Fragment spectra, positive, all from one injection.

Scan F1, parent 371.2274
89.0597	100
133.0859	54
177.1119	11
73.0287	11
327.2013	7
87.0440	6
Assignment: Ion formula C16H35O9+; adduct and structure open. Likely class: Organooxygen compounds. Estimated probability 0.99. RT 5 s.
Fragment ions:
  m/z 327.2013 C14H31O8+
  m/z 177.1119 C8H17O4+
  m/z 89.0597 C4H9O2+
  m/z 87.0440 C4H7O2+
  m/z 73.0287 C3H5O2+

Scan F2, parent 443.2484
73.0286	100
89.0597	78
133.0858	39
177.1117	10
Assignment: C19H39O11+; most likely C19H38O11 as [M+H]+. No structure assigned. Estimated probability 0.76. RT 8 s.
Fragment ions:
  m/z 177.1117 C8H17O4+
  m/z 89.0597 C4H9O2+
  m/z 73.0286 C3H5O2+
Possible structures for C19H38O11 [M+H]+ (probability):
  O=COCCOCCOCCOCCOCCOCCOCCOCCOCCO (in silico) 0.17
  O=C(O)CCOCCOCCOCCOCCOCCOCCOCCOCCO 0.05
  not listed 0.78

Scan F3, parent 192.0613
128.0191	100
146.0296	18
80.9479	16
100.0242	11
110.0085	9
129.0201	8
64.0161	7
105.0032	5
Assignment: No confident match or formula. RT 17 s.

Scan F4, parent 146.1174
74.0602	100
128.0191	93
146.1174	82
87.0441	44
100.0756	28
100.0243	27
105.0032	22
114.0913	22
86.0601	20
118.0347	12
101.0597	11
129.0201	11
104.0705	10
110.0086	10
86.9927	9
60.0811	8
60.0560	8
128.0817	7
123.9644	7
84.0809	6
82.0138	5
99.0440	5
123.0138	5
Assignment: Ion formula C7H16NO2+; adduct and structure open. Estimated probability 0.99. RT 21 s.
Fragment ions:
  m/z 146.1174 C7H16NO2+ precursor
  m/z 114.0913 C6H12NO+
  m/z 104.0705 C4H10NO2+
  m/z 101.0597 C5H9O2+
  m/z 100.0756 C5H10NO+
  m/z 87.0441 C4H7O2+
  m/z 86.0601 C4H8NO+
  m/z 84.0809 C5H10N+
  m/z 74.0602 C3H8NO+
  m/z 60.0811 C3H10N+

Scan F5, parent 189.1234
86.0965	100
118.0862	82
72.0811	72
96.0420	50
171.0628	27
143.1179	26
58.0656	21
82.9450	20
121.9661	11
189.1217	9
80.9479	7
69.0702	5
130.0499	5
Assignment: C8H17N2O3+; most likely C8H16N2O3 as [M+H]+. No structure assigned. Likely class: Carboxylic acids and derivatives. Estimated probability 0.96. RT 23 s.
Fragment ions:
  m/z 189.1217 C8H17N2O3+ precursor
  m/z 143.1179 C7H15N2O+
  m/z 130.0499 C5H8NO3+
  m/z 118.0862 C5H12NO2+
  m/z 86.0965 C5H12N+
  m/z 72.0811 C4H10N+
  m/z 69.0702 C5H9+
  m/z 58.0656 C3H8N+
Possible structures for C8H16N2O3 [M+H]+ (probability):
  Ala-Val, CC(N)C(=O)NC(C(=O)O)C(C)C 0.19
  not listed 0.81

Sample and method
Source given for the study: environmental samples
Mass spectrometer: Q Exactive
Preparation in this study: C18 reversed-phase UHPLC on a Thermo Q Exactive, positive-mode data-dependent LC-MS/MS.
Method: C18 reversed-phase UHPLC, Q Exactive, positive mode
Dataset: EMP 500 Metabolomics
